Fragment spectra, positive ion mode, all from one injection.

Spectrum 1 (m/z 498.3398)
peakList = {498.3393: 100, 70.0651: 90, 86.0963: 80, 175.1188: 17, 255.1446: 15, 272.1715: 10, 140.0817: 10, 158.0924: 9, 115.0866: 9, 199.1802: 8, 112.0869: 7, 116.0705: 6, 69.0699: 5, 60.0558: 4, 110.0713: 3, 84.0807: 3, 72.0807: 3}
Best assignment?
Ion formula C23H44N7O5+; adduct and structure open. tR 189 s.
Peak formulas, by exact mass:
498.3393 C23H44N7O5+ (precursor)
272.1715 C11H22N5O3+
255.1446 C11H19N4O3+
199.1802 C11H23N2O+
175.1188 C6H15N4O2+
158.0924 C6H12N3O2+
140.0817 C6H10N3O+
116.0705 C5H10NO2+
115.0866 C5H11N2O+
112.0869 C5H10N3+
86.0963 C5H12N+
70.0651 C4H8N+
69.0699 C5H9+

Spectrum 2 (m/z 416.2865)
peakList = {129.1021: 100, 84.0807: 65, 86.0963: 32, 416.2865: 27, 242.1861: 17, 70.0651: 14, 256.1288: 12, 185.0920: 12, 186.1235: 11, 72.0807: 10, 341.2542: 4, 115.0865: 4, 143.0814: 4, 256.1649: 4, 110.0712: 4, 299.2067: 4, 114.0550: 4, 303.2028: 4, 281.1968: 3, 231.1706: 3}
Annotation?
Ion C19H38N5O5+, likely [M+H]+ of C19H37N5O5; structure open. Class: Polypeptides. tR 189 s.
Peak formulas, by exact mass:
416.2865 C19H38N5O5+ (precursor)
341.2542 C17H33N4O3+ loss of C2H5NO2
256.1288 C11H18N3O4+ loss of C8H20N2O
242.1861 C12H24N3O2+ loss of C7H14N2O3
186.1235 C8H16N3O2+
185.0920 C8H13N2O3+
143.0814 C6H11N2O2+
129.1021 C6H13N2O+
115.0865 C5H11N2O+
86.0963 C5H12N+
84.0807 C5H10N+
72.0807 C4H10N+
70.0651 C4H8N+

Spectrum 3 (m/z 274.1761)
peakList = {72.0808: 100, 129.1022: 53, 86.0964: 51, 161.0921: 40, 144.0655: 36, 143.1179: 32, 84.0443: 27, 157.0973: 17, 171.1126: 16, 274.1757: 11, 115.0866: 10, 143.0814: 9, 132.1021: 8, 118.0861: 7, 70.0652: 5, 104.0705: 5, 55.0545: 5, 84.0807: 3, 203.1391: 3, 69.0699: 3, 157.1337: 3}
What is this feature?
Ion C12H24N3O4+, likely [M+H]+ of C12H23N3O4; structure open. tR 190 s.
Peak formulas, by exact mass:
274.1757 C12H24N3O4+ (precursor)
171.1126 C8H15N2O2+ loss of C4H9NO2
161.0921 C6H13N2O3+ loss of C6H11NO
157.0973 C7H13N2O2+ loss of C5H11NO2
144.0655 C6H10NO3+ loss of C6H14N2O
143.1179 C7H15N2O+ loss of C5H9NO3
143.0814 C6H11N2O2+ loss of C6H13NO2
132.1021 C6H14NO2+ loss of C6H10N2O2
129.1022 C6H13N2O+ loss of C6H11NO3
118.0861 C5H12NO2+ loss of C7H12N2O2
115.0866 C5H11N2O+ loss of C7H13NO3
104.0705 C4H10NO2+ loss of C8H14N2O2
86.0964 C5H12N+ loss of C7H12N2O4
84.0443 C4H6NO+ loss of C8H18N2O3
72.0808 C4H10N+
70.0652 C4H8N+
55.0545 C4H7+
Structure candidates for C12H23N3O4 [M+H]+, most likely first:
Ala-Ala-Ile, CCC(C)C(NC(=O)C(C)NC(=O)C(C)N)C(=O)O, p=12%
Gly-Val-Val, CC(C)C(NC(=O)C(NC(=O)CN)C(C)C)C(=O)O, p=12%
something else, p=76%

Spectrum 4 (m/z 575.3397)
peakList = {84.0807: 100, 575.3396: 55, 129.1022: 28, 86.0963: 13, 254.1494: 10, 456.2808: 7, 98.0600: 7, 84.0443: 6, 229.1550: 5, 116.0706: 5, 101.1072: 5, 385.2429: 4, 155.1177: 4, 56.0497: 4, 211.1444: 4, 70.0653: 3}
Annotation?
Ion C25H47N6O9+, likely [M+H]+ of C25H46N6O9; structure open. Class: Carboxylic acids and derivatives. tR 190 s.
Peak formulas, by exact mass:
575.3396 C25H47N6O9+ (precursor)
456.2808 C21H38N5O6+ loss of C4H9NO3
254.1494 C12H20N3O3+
229.1550 C11H21N2O3+
155.1177 C8H15N2O+
129.1022 C6H13N2O+
116.0706 C5H10NO2+
101.1072 C5H13N2+
98.0600 C5H8NO+
86.0963 C5H12N+
84.0807 C5H10N+
84.0443 C4H6NO+
56.0497 C3H6N+

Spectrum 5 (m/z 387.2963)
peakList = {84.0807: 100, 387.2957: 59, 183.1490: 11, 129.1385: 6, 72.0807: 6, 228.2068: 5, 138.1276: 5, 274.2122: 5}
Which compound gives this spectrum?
Ion C19H39N4O4+, likely [M+H]+ of C19H38N4O4; structure open. Class: Carboxylic acids and derivatives. tR 191 s.
Peak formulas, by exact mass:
387.2957 C19H39N4O4+ (precursor)
274.2122 C13H28N3O3+ loss of C6H11NO
228.2068 C12H26N3O+ loss of C7H13NO3
183.1490 C10H19N2O+
138.1276 C9H16N+
129.1385 C7H17N2+
84.0807 C5H10N+
72.0807 C4H10N+

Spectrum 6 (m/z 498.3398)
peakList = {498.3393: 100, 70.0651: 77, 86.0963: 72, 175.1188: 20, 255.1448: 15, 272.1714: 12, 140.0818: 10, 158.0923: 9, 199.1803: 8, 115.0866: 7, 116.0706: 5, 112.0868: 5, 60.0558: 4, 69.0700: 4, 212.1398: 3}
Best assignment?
Ion formula C23H44N7O5+; adduct and structure open. Class: Polypeptides. tR 192 s.
Peak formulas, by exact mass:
498.3393 C23H44N7O5+ (precursor)
272.1714 C11H22N5O3+
255.1448 C11H19N4O3+
199.1803 C11H23N2O+
175.1188 C6H15N4O2+
158.0923 C6H12N3O2+
140.0818 C6H10N3O+
116.0706 C5H10NO2+
115.0866 C5H11N2O+
112.0868 C5H10N3+
86.0963 C5H12N+
70.0651 C4H8N+
69.0700 C5H9+

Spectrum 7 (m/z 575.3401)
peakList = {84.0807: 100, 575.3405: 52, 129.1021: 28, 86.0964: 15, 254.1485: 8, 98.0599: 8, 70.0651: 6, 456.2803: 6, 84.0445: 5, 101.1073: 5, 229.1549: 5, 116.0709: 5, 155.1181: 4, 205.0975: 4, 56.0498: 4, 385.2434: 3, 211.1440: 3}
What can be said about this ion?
Ion C25H47N6O9+, likely [M+H]+ of C25H46N6O9; structure open. Class: Carboxylic acids and derivatives. tR 194 s.
Peak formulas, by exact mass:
575.3405 C25H47N6O9+ (precursor)
456.2803 C21H38N5O6+ loss of C4H9NO3
229.1549 C11H21N2O3+
129.1021 C6H13N2O+
116.0709 C5H10NO2+
101.1073 C5H13N2+
98.0599 C5H8NO+
86.0964 C5H12N+
84.0807 C5H10N+
84.0445 C4H6NO+
70.0651 C4H8N+

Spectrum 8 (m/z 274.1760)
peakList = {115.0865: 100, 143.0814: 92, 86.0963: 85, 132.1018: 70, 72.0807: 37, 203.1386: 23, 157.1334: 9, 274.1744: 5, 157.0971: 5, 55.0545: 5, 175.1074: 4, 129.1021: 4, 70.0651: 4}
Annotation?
Ion C12H24N3O4+, likely [M+H]+ of C12H23N3O4; structure open. tR 197 s.
Peak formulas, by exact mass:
274.1744 C12H24N3O4+ (precursor)
203.1386 C9H19N2O3+ loss of C3H5NO
175.1074 C7H15N2O3+ loss of C5H9NO
157.1334 C8H17N2O+ loss of C4H7NO3
157.0971 C7H13N2O2+ loss of C5H11NO2
143.0814 C6H11N2O2+ loss of C6H13NO2
132.1018 C6H14NO2+ loss of C6H10N2O2
129.1021 C6H13N2O+ loss of C6H11NO3
115.0865 C5H11N2O+ loss of C7H13NO3
86.0963 C5H12N+ loss of C7H12N2O4
72.0807 C4H10N+
55.0545 C4H7+

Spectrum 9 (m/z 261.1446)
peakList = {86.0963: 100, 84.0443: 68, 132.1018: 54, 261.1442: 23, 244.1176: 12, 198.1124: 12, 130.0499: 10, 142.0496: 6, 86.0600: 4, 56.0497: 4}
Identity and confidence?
gamma-Glutamylleucine, C11H20N2O5, [M+H]+, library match (level 2). SMILES CC(C)CC(NC(=O)CCC(N)C(=O)O)C(=O)O Stereochemistry is not determined. tR 199 s.
Peak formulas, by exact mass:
261.1442 C11H21N2O5+ (precursor)
244.1176 C11H18NO5+ loss of NH3
198.1124 C10H16NO3+ loss of CH5NO2
142.0496 C6H8NO3+ loss of C5H13NO2
132.1018 C6H14NO2+ loss of C5H7NO3
130.0499 C5H8NO3+ loss of C6H13NO2
86.0963 C5H12N+ loss of C6H9NO5
86.0600 C4H8NO+ loss of C7H13NO4
84.0443 C4H6NO+ loss of C7H15NO4
56.0497 C3H6N+

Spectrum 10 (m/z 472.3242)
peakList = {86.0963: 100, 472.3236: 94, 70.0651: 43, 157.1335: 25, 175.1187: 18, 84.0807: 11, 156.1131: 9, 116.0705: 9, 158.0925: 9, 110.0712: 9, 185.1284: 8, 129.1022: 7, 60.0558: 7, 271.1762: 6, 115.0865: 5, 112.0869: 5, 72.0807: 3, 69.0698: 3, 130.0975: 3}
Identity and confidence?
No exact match. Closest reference: leucylisoleucylarginine, CCC(C)C(NC(=O)C(N)CC(C)C)C(=O)NC(CCCN=C(N)N)C(=O)O ([M+H]+ 401.2871), shifted by +71.0371 (+C3H5NO). Likely C21H41N7O5, observed as [M+H]+. The scaffold is a hypothesis. tR 199 s.
Peak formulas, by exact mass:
472.3236 C21H42N7O5+ (precursor)
271.1762 C12H23N4O3+
175.1187 C6H15N4O2+
158.0925 C6H12N3O2+
157.1335 C8H17N2O+
156.1131 C7H14N3O+
130.0975 C5H12N3O+
129.1022 C6H13N2O+
116.0705 C5H10NO2+
115.0865 C5H11N2O+
112.0869 C5H10N3+
110.0712 C5H8N3+
86.0963 C5H12N+
84.0807 C5H10N+
72.0807 C4H10N+
70.0651 C4H8N+
69.0698 C5H9+

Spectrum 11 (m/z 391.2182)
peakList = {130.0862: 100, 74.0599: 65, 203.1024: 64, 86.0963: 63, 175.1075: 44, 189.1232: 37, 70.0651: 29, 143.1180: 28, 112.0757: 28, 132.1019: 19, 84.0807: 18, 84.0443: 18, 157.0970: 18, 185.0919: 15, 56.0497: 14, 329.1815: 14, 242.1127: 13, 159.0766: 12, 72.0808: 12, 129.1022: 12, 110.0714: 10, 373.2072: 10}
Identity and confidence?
Ion C16H31N4O7+, likely [M+H]+ of C16H30N4O7; structure open. Class: Polypeptides. tR 199 s.
Peak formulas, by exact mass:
373.2072 C16H29N4O6+ loss of H2O
329.1815 C14H25N4O5+ loss of C2H6O2
242.1127 C10H16N3O4+ loss of C6H15NO3
203.1024 C8H15N2O4+ loss of C8H16N2O3
189.1232 C8H17N2O3+
185.0919 C8H13N2O3+
175.1075 C7H15N2O3+
159.0766 C6H11N2O3+
157.0970 C7H13N2O2+
143.1180 C7H15N2O+
132.1019 C6H14NO2+
130.0862 C6H12NO2+
129.1022 C6H13N2O+
112.0757 C6H10NO+
110.0714 C5H8N3+
86.0963 C5H12N+
84.0807 C5H10N+
84.0443 C4H6NO+
74.0599 C3H8NO+
72.0808 C4H10N+
70.0651 C4H8N+
56.0497 C3H6N+
Structure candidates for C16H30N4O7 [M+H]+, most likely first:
CCC(C)C(NC(=O)CNC(=O)C(NC(=O)C(N)C(C)O)C(C)O)C(=O)O (in silico), p=5%
CC(C)CC(NC(=O)CNC(=O)C(NC(=O)C(N)C(C)O)C(C)O)C(=O)O (in silico), p=5%
something else, p=90%

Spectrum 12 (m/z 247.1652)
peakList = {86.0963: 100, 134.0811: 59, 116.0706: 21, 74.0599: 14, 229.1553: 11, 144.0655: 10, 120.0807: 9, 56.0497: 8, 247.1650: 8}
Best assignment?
Ion C11H23N2O4+, likely [M+H]+ of C11H22N2O4; structure open. tR 200 s.
Peak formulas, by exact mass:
247.1650 C11H23N2O4+ (precursor)
229.1553 C11H21N2O3+ loss of H2O
144.0655 C6H10NO3+ loss of C5H13NO
134.0811 C5H12NO3+ loss of C6H11NO
120.0807 C8H10N+ loss of C3H13NO4
116.0706 C5H10NO2+ loss of C6H13NO2
86.0963 C5H12N+ loss of C6H11NO4
74.0599 C3H8NO+ loss of C8H15NO3
56.0497 C3H6N+ loss of C8H17NO4
Structure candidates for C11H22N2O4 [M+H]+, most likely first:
CCC(C)C(N)C(=O)NC(C(=O)OC)C(C)O (in silico), p=10%
something else, p=90%

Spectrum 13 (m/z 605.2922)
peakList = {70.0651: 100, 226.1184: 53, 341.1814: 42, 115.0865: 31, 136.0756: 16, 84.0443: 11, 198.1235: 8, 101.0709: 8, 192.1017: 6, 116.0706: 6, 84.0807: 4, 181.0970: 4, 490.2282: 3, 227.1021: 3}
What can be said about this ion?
Ion C28H41N6O9+, likely [M+H]+ of C28H40N6O9; structure open. Class: Polypeptides. tR 202 s.
Peak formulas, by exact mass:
226.1184 C10H16N3O3+
198.1235 C9H16N3O2+
192.1017 C11H14NO2+
136.0756 C8H10NO+
116.0706 C5H10NO2+
115.0865 C5H11N2O+
101.0709 C4H9N2O+
84.0443 C4H6NO+
70.0651 C4H8N+
Structure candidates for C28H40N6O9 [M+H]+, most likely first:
CC(O)C(N)C(=O)NC(Cc1ccc(O)cc1)C(=O)N1CCCC1C(=O)NC(CCC(N)=O)C(=O)N1CCCC1C(=O)O (in silico), p=8%
CC(O)C(NC(=O)C(N)Cc1ccc(O)cc1)C(=O)N1CCCC1C(=O)NC(CCC(N)=O)C(=O)N1CCCC1C(=O)O (in silico), p=4%
something else, p=88%

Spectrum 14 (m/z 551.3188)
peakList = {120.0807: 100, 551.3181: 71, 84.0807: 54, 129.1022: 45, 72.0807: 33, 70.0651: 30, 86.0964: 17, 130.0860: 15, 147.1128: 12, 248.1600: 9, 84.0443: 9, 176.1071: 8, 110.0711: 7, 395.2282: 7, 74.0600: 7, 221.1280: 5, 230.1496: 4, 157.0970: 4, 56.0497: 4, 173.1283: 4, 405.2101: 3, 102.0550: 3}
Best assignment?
Ion C26H43N6O7+, likely [M+H]+ of C26H42N6O7; structure open. Class: Polypeptides. tR 204 s.
Peak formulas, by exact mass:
551.3181 C26H43N6O7+ (precursor)
395.2282 C19H31N4O5+ loss of C7H12N2O2
248.1600 C10H22N3O4+
230.1496 C10H20N3O3+
221.1280 C12H17N2O2+
176.1071 C11H14NO+
157.0970 C7H13N2O2+
147.1128 C6H15N2O2+
130.0860 C6H12NO2+
129.1022 C6H13N2O+
120.0807 C8H10N+
110.0711 C5H8N3+
86.0964 C5H12N+
84.0807 C5H10N+
84.0443 C4H6NO+
74.0600 C3H8NO+
72.0807 C4H10N+
70.0651 C4H8N+
Structure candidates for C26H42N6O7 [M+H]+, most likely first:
CC(C)C(NC(=O)CN)C(=O)NC(Cc1ccccc1)C(=O)NC(C(=O)NC(CCCCN)C(=O)O)C(C)O (in silico), p=20%
something else, p=80%

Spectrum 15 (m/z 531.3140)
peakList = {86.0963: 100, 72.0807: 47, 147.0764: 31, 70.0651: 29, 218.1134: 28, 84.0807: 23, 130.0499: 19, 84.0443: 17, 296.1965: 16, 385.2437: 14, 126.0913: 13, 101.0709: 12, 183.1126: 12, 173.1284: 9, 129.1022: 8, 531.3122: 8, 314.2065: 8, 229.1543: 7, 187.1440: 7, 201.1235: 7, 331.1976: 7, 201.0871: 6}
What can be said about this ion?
Ion C23H43N6O8+, likely [M+H]+ of C23H42N6O8; structure open. tR 205 s.
Peak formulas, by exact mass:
531.3122 C23H43N6O8+ (precursor)
385.2437 C18H33N4O5+ loss of C5H10N2O3
331.1976 C14H27N4O5+
314.2065 C15H28N3O4+
296.1965 C15H26N3O3+
229.1543 C11H21N2O3+
218.1134 C8H16N3O4+
201.1235 C9H17N2O3+
201.0871 C8H13N2O4+
187.1440 C9H19N2O2+
183.1126 C9H15N2O2+
173.1284 C8H17N2O2+
147.0764 C5H11N2O3+
130.0499 C5H8NO3+
129.1022 C6H13N2O+
126.0913 C7H12NO+
101.0709 C4H9N2O+
86.0963 C5H12N+
84.0807 C5H10N+
84.0443 C4H6NO+
72.0807 C4H10N+
70.0651 C4H8N+

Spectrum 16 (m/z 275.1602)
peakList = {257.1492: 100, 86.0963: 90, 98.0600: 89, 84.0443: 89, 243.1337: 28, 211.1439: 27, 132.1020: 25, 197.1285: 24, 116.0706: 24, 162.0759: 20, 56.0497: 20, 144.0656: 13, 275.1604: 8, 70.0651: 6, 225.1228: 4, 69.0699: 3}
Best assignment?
Ion C12H23N2O5+, likely [M+H]+ of C12H22N2O5; structure open. Class: Carboxylic acids and derivatives. tR 205 s.
Peak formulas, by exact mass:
275.1604 C12H23N2O5+ (precursor)
257.1492 C12H21N2O4+ loss of H2O
243.1337 C11H19N2O4+ loss of CH4O
211.1439 C11H19N2O2+ loss of CH2O2 + H2O
197.1285 C10H17N2O2+ loss of C2H6O3
162.0759 C6H12NO4+ loss of C6H11NO
144.0656 C6H10NO3+ loss of C6H13NO2
132.1020 C6H14NO2+ loss of C6H9NO3
116.0706 C5H10NO2+ loss of C7H13NO3
98.0600 C5H8NO+ loss of C7H15NO4
86.0963 C5H12N+ loss of C7H11NO5
84.0443 C4H6NO+ loss of C8H17NO4
70.0651 C4H8N+
56.0497 C3H6N+

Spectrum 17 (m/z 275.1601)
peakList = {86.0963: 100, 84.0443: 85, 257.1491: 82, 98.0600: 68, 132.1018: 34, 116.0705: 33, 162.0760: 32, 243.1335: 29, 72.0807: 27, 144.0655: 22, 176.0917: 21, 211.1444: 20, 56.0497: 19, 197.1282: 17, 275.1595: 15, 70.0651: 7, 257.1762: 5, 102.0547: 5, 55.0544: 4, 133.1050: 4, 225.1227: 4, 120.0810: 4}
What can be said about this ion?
Ion C12H23N2O5+, likely [M+H]+ of C12H22N2O5; structure open. tR 209 s.
Peak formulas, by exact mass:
275.1595 C12H23N2O5+ (precursor)
257.1491 C12H21N2O4+ loss of H2O
243.1335 C11H19N2O4+ loss of CH4O
225.1227 C11H17N2O3+ loss of CH6O2
211.1444 C11H19N2O2+ loss of CH2O2 + H2O
197.1282 C10H17N2O2+ loss of C2H6O3
176.0917 C7H14NO4+ loss of C5H9NO
162.0760 C6H12NO4+ loss of C6H11NO
144.0655 C6H10NO3+ loss of C6H13NO2
132.1018 C6H14NO2+ loss of C6H9NO3
116.0705 C5H10NO2+ loss of C7H13NO3
102.0547 C4H8NO2+ loss of C8H15NO3
98.0600 C5H8NO+ loss of C7H15NO4
86.0963 C5H12N+ loss of C7H11NO5
84.0443 C4H6NO+ loss of C8H17NO4
72.0807 C4H10N+
70.0651 C4H8N+
56.0497 C3H6N+
55.0544 C4H7+

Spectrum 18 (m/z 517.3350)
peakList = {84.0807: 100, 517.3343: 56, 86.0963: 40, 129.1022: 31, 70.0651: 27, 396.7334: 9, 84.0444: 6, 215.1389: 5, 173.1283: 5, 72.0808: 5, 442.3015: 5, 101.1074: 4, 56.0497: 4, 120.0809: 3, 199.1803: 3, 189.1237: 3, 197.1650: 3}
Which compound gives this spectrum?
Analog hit: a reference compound | CC(C)CC(N)C(=O)NC(CO)C(=O)NC(CCCCN)C(=O)NC(CC(C)C)C(N)=O | [M+H]+ | delta +58.0055 | +C2H2O2. Formula C23H44N6O7, [M+H]+. The formula is firmer than the structure. tR 213 s.
Peak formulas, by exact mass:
517.3343 C23H45N6O7+ (precursor)
197.1650 C11H21N2O+
173.1283 C8H17N2O2+
129.1022 C6H13N2O+
101.1074 C5H13N2+
86.0963 C5H12N+
84.0807 C5H10N+
56.0497 C3H6N+

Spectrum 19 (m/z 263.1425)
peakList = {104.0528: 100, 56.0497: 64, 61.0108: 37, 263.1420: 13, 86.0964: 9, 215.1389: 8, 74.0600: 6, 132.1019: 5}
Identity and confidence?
Ion C11H23N2O3S+, likely [M+H]+ of C11H22N2O3S; structure open. Class: Carboxylic acids and derivatives. tR 215 s.
Peak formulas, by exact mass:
263.1420 C11H23N2O3S+ (precursor)
215.1389 C10H19N2O3+ loss of CH4S
132.1019 C6H14NO2+ loss of C5H9NOS
104.0528 C4H10NS+ loss of C7H13NO3
86.0964 C5H12N+ loss of C6H11NO3S
74.0600 C3H8NO+ loss of C8H15NO2S
61.0108 C2H5S+
56.0497 C3H6N+
Structure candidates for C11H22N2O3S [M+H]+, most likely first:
methionylisoleucine, CCC(C)C(NC(=O)C(N)CCSC)C(=O)O, p=42%
Met-Leu, CSCCC(N)C(=O)NC(CC(C)C)C(=O)O, p=17%
something else, p=41%

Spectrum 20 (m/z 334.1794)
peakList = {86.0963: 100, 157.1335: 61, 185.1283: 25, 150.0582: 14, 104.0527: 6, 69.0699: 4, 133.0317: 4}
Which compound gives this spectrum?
Ion C14H28N3O4S+, likely [M+H]+ of C14H27N3O4S; structure open. Class: Polypeptides. tR 218 s.
Peak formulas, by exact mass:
185.1283 C9H17N2O2+ loss of C5H11NO2S
157.1335 C8H17N2O+ loss of C6H11NO3S
150.0582 C5H12NO2S+ loss of C9H16N2O2
133.0317 C5H9O2S+
104.0527 C4H10NS+
86.0963 C5H12N+
69.0699 C5H9+
Structure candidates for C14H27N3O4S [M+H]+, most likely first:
Ile-Ala-Met, CCC(C)C(N)C(=O)NC(C)C(=O)NC(CCSC)C(=O)O, p=50%
something else, p=50%

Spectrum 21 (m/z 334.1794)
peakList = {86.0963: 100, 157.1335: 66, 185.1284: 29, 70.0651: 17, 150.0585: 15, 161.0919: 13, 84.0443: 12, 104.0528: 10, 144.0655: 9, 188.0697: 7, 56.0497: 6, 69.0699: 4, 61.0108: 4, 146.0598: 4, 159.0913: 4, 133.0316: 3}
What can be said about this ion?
Ion C14H28N3O4S+, likely [M+H]+ of C14H27N3O4S; structure open. tR 221 s.
Peak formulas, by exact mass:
185.1284 C9H17N2O2+ loss of C5H11NO2S
161.0919 C6H13N2O3+ loss of C8H15NOS
157.1335 C8H17N2O+ loss of C6H11NO3S
150.0585 C5H12NO2S+ loss of C9H16N2O2
144.0655 C6H10NO3+ loss of C8H18N2OS
104.0528 C4H10NS+
86.0963 C5H12N+
84.0443 C4H6NO+
70.0651 C4H8N+
69.0699 C5H9+
61.0108 C2H5S+
56.0497 C3H6N+
Structure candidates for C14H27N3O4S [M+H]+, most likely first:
Ala-Ile-Met, CCC(C)C(NC(=O)C(C)N)C(=O)NC(CCSC)C(=O)O, p=30%
Ala-Leu-Met, CSCCC(NC(=O)C(CC(C)C)NC(=O)C(C)N)C(=O)O, p=8%
something else, p=62%

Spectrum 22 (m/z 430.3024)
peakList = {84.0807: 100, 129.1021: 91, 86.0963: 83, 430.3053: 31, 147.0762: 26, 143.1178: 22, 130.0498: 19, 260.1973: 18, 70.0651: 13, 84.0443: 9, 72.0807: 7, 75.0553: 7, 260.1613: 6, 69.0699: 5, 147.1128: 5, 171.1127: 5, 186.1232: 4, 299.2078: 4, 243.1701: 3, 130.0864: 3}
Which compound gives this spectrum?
Ion C20H40N5O5+, likely [M+H]+ of C20H39N5O5; structure open. tR 223 s.
Peak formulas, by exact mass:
430.3053 C20H40N5O5+ (precursor)
260.1973 C12H26N3O3+ loss of C8H14N2O2
171.1127 C8H15N2O2+
147.1128 C6H15N2O2+
147.0762 C5H11N2O3+
143.1178 C7H15N2O+
130.0498 C5H8NO3+
129.1021 C6H13N2O+
86.0963 C5H12N+
84.0807 C5H10N+
84.0443 C4H6NO+
75.0553 C2H7N2O+
72.0807 C4H10N+
70.0651 C4H8N+
69.0699 C5H9+

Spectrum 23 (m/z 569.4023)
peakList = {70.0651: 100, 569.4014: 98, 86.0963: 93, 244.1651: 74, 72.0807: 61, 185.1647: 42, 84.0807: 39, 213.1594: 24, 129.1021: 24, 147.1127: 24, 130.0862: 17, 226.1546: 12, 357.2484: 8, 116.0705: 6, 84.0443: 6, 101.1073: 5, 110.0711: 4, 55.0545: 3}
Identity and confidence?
Ion C28H53N6O6+, likely [M+H]+ of C28H52N6O6; structure open. Class: Polypeptides. tR 223 s.
Peak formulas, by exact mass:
569.4014 C28H53N6O6+ (precursor)
357.2484 C17H33N4O4+
244.1651 C11H22N3O3+
226.1546 C11H20N3O2+
213.1594 C11H21N2O2+
185.1647 C10H21N2O+
147.1127 C6H15N2O2+
130.0862 C6H12NO2+
129.1021 C6H13N2O+
116.0705 C5H10NO2+
110.0711 C5H8N3+
101.1073 C5H13N2+
86.0963 C5H12N+
84.0807 C5H10N+
84.0443 C4H6NO+
72.0807 C4H10N+
70.0651 C4H8N+

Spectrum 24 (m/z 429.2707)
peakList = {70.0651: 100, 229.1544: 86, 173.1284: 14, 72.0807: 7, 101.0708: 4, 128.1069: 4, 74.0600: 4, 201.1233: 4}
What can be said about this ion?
Ion C20H37N4O6+, likely [M+H]+ of C20H36N4O6; structure open. tR 237 s.
Peak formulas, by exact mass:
229.1544 C11H21N2O3+
173.1284 C8H17N2O2+
128.1069 C7H14NO+
101.0708 C4H9N2O+
72.0807 C4H10N+
70.0651 C4H8N+
Structure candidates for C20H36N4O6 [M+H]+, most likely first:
CCC(C)C(NC(=O)C1CCCN1C(=O)C(NC(=O)C(N)C(C)O)C(C)C)C(=O)O (in silico), p=9%
CC(C)CC(NC(=O)C1CCCN1C(=O)C(NC(=O)C(N)C(C)O)C(C)C)C(=O)O (in silico), p=3%
something else, p=88%

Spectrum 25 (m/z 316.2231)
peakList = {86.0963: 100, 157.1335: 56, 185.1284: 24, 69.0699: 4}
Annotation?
Ion C15H30N3O4+, likely [M+H]+ of C15H29N3O4; structure open. tR 242 s.
Peak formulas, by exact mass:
185.1284 C9H17N2O2+ loss of C6H13NO2
157.1335 C8H17N2O+ loss of C7H13NO3
86.0963 C5H12N+
Structure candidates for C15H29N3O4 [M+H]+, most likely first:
Ala-Ile-Ile, CCC(C)C(NC(=O)C(NC(=O)C(C)N)C(C)CC)C(=O)O, p=8%
Ala-Ile-Leu, CCC(C)C(NC(=O)C(C)N)C(=O)NC(CC(C)C)C(=O)O, p=6%
Ala-Leu-Ile, CCC(C)C(NC(=O)C(CC(C)C)NC(=O)C(C)N)C(=O)O, p=5%
Ala-Leu-Leu, CC(C)CC(NC(=O)C(CC(C)C)NC(=O)C(C)N)C(=O)O, p=3%
something else, p=78%

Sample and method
Sample origin: Mus musculus
MS platform: Q Exactive
Extract: 70% methanol
Material: feces
Genotype: Baat knockout
Study: BAAT knockout mouse metabolome
